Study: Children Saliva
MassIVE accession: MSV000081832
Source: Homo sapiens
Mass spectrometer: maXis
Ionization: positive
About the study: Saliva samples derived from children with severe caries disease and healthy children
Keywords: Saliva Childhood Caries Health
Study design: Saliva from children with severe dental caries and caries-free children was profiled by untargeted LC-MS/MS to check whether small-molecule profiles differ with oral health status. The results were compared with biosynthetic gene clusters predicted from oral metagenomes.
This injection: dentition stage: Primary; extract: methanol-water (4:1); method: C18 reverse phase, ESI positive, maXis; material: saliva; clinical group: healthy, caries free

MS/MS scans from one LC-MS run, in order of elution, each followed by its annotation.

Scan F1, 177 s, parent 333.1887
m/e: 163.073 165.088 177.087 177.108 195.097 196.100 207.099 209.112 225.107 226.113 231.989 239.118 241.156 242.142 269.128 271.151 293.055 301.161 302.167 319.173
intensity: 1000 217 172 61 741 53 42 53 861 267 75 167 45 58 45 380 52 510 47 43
assignment: [C6H7N6+ (loss of C6H18O5)] - - - [C6H15N2O5+ (loss of C6H10N4)] - - [C7H17N2O5+ (loss of C5H8N4)] - - - - - - - [C10H19N6O3+ (loss of C2H6O2)] - [C11H21N6O4+ (loss of CH4O)] - [C11H23N6O5+ (loss of CH2)]
Result: C12H25N6O5+; most likely C12H24N6O5 as [M+H]+. No structure assigned. Confidence 0.94.
Candidates for C12H24N6O5 [M+H]+, with the chance of each: COCN(COC)c1nc(NCO)nc(N(COC)COC)n1 (0.47); COCNc1nc(N(CO)COC)nc(N(COC)COC)n1 (0.30); other (0.23)

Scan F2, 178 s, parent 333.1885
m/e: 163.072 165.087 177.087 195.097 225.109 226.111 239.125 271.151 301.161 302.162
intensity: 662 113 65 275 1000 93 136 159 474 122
assignment: - - - [C6H15N2O5+ (loss of C6H10N4)] [C10H15N3O3+•] - [C9H15N6O2+ (loss of C3H10O3)] [C10H19N6O3+ (loss of C2H6O2)] [C11H21N6O4+ (loss of CH4O)] -
Result: C12H25N6O5+; most likely C12H24N6O5 as [M+H]+. No structure assigned. Confidence 0.96.
Candidates for C12H24N6O5 [M+H]+, with the chance of each: COCN(COC)c1nc(NCO)nc(N(COC)COC)n1 (0.47); COCNc1nc(N(CO)COC)nc(N(COC)COC)n1 (0.30); other (0.23)

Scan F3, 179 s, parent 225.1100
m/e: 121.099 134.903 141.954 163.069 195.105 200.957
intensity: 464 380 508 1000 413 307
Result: Not annotated.

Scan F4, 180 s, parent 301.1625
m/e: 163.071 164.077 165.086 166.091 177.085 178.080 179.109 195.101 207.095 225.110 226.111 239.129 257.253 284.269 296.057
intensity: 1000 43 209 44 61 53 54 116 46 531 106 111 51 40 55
assignment: - - [C5H13N2O4+ (loss of C6H8N4)] - - - - [C9H13N3O2+•] - [C8H13N6O2+ (loss of C3H8O2)] - - - - -
Result: C11H21N6O4+; most likely C11H20N6O4 as [M+H]+. No structure assigned. Confidence 0.91.
Candidates, with the chance of each: COCNc1nc(N(CO)COC)nc(N(CO)COC)n1 as [M+H-H2O]+ (0.18); COCNc1nc(NC(C)=O)nc(N(COC)COC)n1 as [M+H]+ (0.07); COCN(CO)c1nc(NCO)nc(N(COC)COC)n1 as [M+H-H2O]+ (0.06); COCNc1nc(N(C)COC)nc(N(C=O)COC)n1 as [M+H]+ (0.04); other (0.65)

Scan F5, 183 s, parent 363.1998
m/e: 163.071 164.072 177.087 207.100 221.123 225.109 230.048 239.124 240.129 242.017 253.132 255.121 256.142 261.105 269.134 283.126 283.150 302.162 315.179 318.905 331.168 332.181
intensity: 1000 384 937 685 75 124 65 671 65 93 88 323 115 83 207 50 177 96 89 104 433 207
assignment: [C5H11N2O4+] - - - [C7H17N4O4+ (loss of C6H10N2O2)] [C7H17N2O6+ (loss of C6H10N4)] - [C8H19N2O6+ (loss of C5H8N4)] - - - [C11H17N3O4+•] - - [C10H17N6O3+ (loss of C3H10O3)] - [C11H19N6O3+ (loss of C2H8O3)] - [C12H23N6O4+ (loss of CH4O2)] - - [C12H24N6O5+•]
Result: C13H27N6O6+; most likely C13H26N6O6 as [M+H]+. No structure assigned. Likely class: Organonitrogen compounds. Confidence 0.94.
Candidates for C13H26N6O6 [M+H]+, with the chance of each: COCN(CO)c1nc(N(CO)COC)nc(N(COC)COC)n1 (0.46); COCN(COC)c1nc(N(CO)CO)nc(N(COC)COC)n1 (0.08); COCN(CO)c1nc(N(COC)COC)nc(N(CO)C(C)O)n1 (0.04); other (0.42)

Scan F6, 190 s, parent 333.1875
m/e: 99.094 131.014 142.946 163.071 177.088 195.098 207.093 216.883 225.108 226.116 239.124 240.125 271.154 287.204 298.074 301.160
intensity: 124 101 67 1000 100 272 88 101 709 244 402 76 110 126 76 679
assignment: - - - [C5H11N2O4+ (loss of C7H14N4O)] [C7H9N6+ (loss of C5H16O5)] [C6H15N2O5+ (loss of C6H10N4)] - - - [C5H16N5O5+ (loss of C7H9N)] [C9H15N6O2+ (loss of C3H10O3)] - - - - [C11H21N6O4+ (loss of CH4O)]
Result: C12H25N6O5+; most likely C12H24N6O5 as [M+H]+. No structure assigned. Confidence 0.93.
Candidates for C12H24N6O5 [M+H]+, with the chance of each: COCN(COC)c1nc(NCO)nc(N(COC)COC)n1 (0.47); COCNc1nc(N(CO)COC)nc(N(COC)COC)n1 (0.30); other (0.23)

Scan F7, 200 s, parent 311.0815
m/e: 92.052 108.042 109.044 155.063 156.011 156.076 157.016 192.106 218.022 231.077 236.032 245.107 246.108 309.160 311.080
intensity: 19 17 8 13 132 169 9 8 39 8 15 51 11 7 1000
assignment: [C3H10NS+] - - - [C6H6NO2S+ (loss of C6H9N3O2)] [C6H10N3O2+ (loss of C6H5NO2S)] - - [C6H8N3O4S+ (loss of C6H7N)] - - - - - [C12H15N4O4S+ precursor]
Result: [M+H]+ of Sulfadimethoxine (C12H14N4O4S); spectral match. COc1cc(NS(=O)(=O)c2ccc(N)cc2)nc(OC)n1. Compound class: Benzenoids > Benzene and substituted derivatives.

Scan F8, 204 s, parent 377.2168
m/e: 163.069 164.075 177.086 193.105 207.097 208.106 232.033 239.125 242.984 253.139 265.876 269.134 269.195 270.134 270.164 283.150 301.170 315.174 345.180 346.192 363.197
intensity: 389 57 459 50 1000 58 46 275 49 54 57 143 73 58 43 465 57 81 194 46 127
assignment: - - [C6H13N2O4+] - [C7H15N2O5+ (loss of C7H14N4O)] - - [C8H19N2O6+ (loss of C6H10N4)] - [C9H21N2O6+ (loss of C5H8N4)] - - - - - [C11H19N6O3+ (loss of C3H10O3)] - - - - -
Result: Level 3: C14H28N6O6 | [M+H]+ | COCN(CO)c1nc(N(COC)COC)nc(N(COC)COC)n1 or isomer

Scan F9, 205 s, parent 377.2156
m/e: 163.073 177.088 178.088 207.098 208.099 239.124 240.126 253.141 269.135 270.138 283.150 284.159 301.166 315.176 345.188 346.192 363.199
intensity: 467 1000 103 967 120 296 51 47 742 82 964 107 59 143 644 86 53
assignment: [C6H7N6+] - - - - [C8H19N2O6+ (loss of C6H10N4)] - [C9H21N2O6+ (loss of C5H8N4)] - - [C11H19N6O3+ (loss of C3H10O3)] - - - - - -
Result: Level 3: C14H28N6O6 | [M+H]+ | COCN(CO)c1nc(N(COC)COC)nc(N(COC)COC)n1 or isomer

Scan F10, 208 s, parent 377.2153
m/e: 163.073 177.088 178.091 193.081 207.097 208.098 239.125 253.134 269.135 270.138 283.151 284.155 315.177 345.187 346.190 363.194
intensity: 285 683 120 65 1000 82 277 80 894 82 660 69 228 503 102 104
assignment: [C6H7N6+] - - - - - [C11H17N3O3+•] - - - [C11H19N6O3+ (loss of C3H10O3)] - - - - -
Result: [M+H]+ of C14H28N6O6; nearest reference COCN(CO)c1nc(N(COC)COC)nc(N(COC)COC)n1, or a close isomer.

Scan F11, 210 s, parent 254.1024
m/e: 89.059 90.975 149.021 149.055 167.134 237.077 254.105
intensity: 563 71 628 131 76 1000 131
assignment: [C4H9O2+ (loss of C8H7NO3)] - - - - [C12H13O5+ (loss of NH3)] [C12H16NO5+ precursor]
Result: The ion is C12H16NO5+. Confidence 0.99.

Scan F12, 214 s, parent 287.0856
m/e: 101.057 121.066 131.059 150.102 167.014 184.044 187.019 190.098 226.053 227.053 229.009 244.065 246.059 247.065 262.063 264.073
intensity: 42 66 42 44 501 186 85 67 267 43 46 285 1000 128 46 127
assignment: - - - - [C8H4FO3+ (loss of C4H12N2S)] - - - [C10H12NO3S+ (loss of C2H4FN)] - - - [C10H13FNO3S+ (loss of C2H3N)] - - -
Result: The ion is C12H16FN2O3S+. Another ion of the same compound would help confirm this. Confidence 0.91.

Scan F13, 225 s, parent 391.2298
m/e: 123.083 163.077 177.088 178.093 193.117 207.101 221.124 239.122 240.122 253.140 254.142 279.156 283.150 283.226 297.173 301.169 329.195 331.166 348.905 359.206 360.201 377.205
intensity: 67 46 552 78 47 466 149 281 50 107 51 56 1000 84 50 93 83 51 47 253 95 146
assignment: - - - - - - - - - [C9H21N2O6+ (loss of C6H10N4)] - - - - - - - - - [C14H27N6O5+ (loss of CH4O)] - -
Result: [M+H]+ of C15H30N6O6. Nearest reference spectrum Hexa(methoxymethyl)melamine, COCN(COC)c1nc(N(COC)COC)nc(N(COC)COC)n1; the fit is partial, so an isomer is as likely.

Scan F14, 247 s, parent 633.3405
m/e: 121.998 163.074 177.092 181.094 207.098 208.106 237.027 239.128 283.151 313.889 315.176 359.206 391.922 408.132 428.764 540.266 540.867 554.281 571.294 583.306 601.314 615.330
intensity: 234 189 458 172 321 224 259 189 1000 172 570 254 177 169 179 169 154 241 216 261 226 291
assignment: [C4N3O2+] [C10H11O2+] [C11H13O2+] [C7H12F3N2+] - [C8H13F3N3+] - [C14H15N4+] - - - - - [C23H17F3N3O+] - - - [C35H35F3N3+ (loss of C2H9NO2)] [C36H38F3N2O+ (loss of CH6N2O)] [C36H38F3N4+ (loss of CH6O2)] [C36H40F3N4O+ (loss of CH4O)] [C37H42F3N4O+ (loss of H2O)]
Result: C37H44F3N4O2+ fits the precursor and fragments; [M+H]+ of C37H43F3N4O2. Structure not assigned.

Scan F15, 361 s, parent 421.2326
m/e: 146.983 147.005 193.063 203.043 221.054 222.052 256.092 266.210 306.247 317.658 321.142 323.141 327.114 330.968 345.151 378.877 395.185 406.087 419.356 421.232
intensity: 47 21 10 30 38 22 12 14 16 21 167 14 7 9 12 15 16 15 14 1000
assignment: - - - - [C6H15NaO5P+] - - - - - [C12H27NaO6P+ (loss of C6H12O)] - - - - - - - - [C18H39NaO7P+ precursor]
Result: Tri(butoxyethyl)phosphate, CCCCOCCOP(=O)(OCCOCCCC)OCCOCCCC or a close isomer (C18H39O7P, [M+Na]+). Confidence 1.00.
Candidates for C18H39O7P [M+Na]+, with the chance of each: Tri(butoxyethyl)phosphate, CCCCOCCOP(=O)(OCCOCCCC)OCCOCCCC (0.58); other (0.42)

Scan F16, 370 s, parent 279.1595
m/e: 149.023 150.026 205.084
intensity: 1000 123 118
assignment: [C8H5O3+ (loss of C8H18O)] - -
Result: C16H23O4+; most likely C16H22O4 as [M+H]+. No structure assigned. Confidence 1.00.
Candidates for C16H22O4 [M+H]+, with the chance of each: Dibutyl phthalate, CCCCOC(=O)c1ccccc1C(=O)OCCCC (0.11); other (0.89)

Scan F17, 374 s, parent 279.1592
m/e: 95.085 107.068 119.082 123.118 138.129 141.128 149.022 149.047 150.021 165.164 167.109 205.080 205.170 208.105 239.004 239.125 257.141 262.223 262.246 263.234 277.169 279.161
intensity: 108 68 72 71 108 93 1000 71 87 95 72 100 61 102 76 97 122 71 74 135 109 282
assignment: [C7H11+ (loss of C9H12O4)] - - - - - [C8H5O3+ (loss of C8H18O)] - - [C12H21+ (loss of C4H2O4)] - - - - - - - - - - - [C16H23O4+ precursor]
Result: C16H23O4+; most likely C16H22O4 as [M+H]+. No structure assigned. Likely class: Benzene and substituted derivatives. Confidence 0.95.
Candidates for C16H22O4 [M+H]+, with the chance of each: Dibutyl phthalate, CCCCOC(=O)c1ccccc1C(=O)OCCCC (0.29); other (0.71)

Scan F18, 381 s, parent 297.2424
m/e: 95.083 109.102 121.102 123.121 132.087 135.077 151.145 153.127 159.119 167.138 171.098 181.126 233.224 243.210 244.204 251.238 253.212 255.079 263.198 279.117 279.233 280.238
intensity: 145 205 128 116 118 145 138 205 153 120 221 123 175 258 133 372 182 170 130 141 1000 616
assignment: - - [C9H13+ (loss of C9H20O3)] - - - - [C10H17O+ (loss of C8H16O2)] - - - - - [C18H27+ (loss of 3 H2O)] - [C17H31O+ (loss of CH2O2)] - - - - [C18H31O2+ (loss of H2O)] -
Result: The ion is C18H33O3+. Confidence 0.99.

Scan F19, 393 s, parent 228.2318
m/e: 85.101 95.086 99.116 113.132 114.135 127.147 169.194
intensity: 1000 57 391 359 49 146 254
assignment: [C6H13+ (loss of C8H17NO)] [C7H11+ (loss of C7H19NO)] [C7H15+ (loss of C7H15NO)] [C8H17+ (loss of C6H13NO)] - [C9H19+ (loss of C5H11NO)] -
Result: The ion is C14H30NO+. Confidence 1.00.

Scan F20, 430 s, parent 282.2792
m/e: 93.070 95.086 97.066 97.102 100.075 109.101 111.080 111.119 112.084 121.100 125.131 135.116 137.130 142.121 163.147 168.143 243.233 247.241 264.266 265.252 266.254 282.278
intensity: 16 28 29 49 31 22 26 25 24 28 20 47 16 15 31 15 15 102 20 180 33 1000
assignment: [C7H9+ (loss of C11H27NO)] [C7H11+ (loss of C11H25NO)] - [C7H13+ (loss of C11H23NO)] [C5H10NO+ (loss of C13H26)] [C8H13+ (loss of C10H23NO)] [C7H11O+ (loss of C11H25N)] - - - - [C10H15+ (loss of C8H21NO)] - - - - - [C18H31+ (loss of H2O + NH3)] - [C18H33O+ (loss of NH3)] - [C18H36NO+ precursor]
Result: C18H36NO+; most likely C18H35NO as [M+H]+. No structure assigned. Likely class: Fatty Acyls. Confidence 0.90.

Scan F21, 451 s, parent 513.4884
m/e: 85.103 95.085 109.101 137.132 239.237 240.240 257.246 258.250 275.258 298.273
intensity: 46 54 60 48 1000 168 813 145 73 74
assignment: - [C7H11+] [C8H13+] [C10H17+] [C16H31O+] - [C16H33O2+] - [C16H35O3+] -
Result: The ion is C32H65O4+. Likely class: Fatty Acyls. Confidence 1.00.

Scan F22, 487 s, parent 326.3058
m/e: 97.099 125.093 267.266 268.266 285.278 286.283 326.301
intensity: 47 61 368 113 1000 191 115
assignment: - - [C18H35O+ (loss of C2H5NO)] - [C18H37O2+ (loss of C2H3N)] - [C20H40NO2+ precursor]
Result: The ion is C20H40NO2+. Confidence 0.95.

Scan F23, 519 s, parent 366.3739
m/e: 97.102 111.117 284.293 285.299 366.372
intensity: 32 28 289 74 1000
assignment: [C7H13+] [C8H15+] [C18H38NO+ (loss of C6H10)] - [C24H48NO+ precursor]
Result: The ion is C24H48NO+. Confidence 0.97.
Candidates for C24H47NO [M+H]+, with the chance of each: N-cyclohexyloctadecanamide, CCCCCCCCCCCCCCCCCC(=O)NC1CCCCC1 (0.14); N-cyclohexyl-7-ethyl-2-pentylundecanamide, CCCCCC(CCCCC(CC)CCCC)C(=O)NC1CCCCC1 (0.12); other (0.74)

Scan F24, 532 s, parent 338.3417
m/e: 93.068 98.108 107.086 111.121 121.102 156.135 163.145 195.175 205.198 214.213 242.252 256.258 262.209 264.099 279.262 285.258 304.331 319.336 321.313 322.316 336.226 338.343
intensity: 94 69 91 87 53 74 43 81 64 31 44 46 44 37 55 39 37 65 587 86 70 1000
assignment: - - [C8H11+] - - - - [C13H23O+ (loss of C9H21N)] - - - - - - - - - - [C22H41O+ (loss of NH3)] - - [C22H44NO+ precursor]
Result: The ion is C22H44NO+. Confidence 0.97.

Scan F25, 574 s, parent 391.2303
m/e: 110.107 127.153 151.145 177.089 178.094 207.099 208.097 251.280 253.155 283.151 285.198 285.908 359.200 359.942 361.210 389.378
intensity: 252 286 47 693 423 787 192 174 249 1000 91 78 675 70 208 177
assignment: - - - - - [C8H11N6O+ (loss of C7H20O5)] [C11H14NO3+ (loss of C4H17N5O3)] - - [C13H21N3O4+•] - - - - - -
Result: Tentative: Hexa(methoxymethyl)melamine (C15H30N6O6, [M+H]+), COCN(COC)c1nc(N(COC)COC)nc(N(COC)COC)n1, or a close isomer.
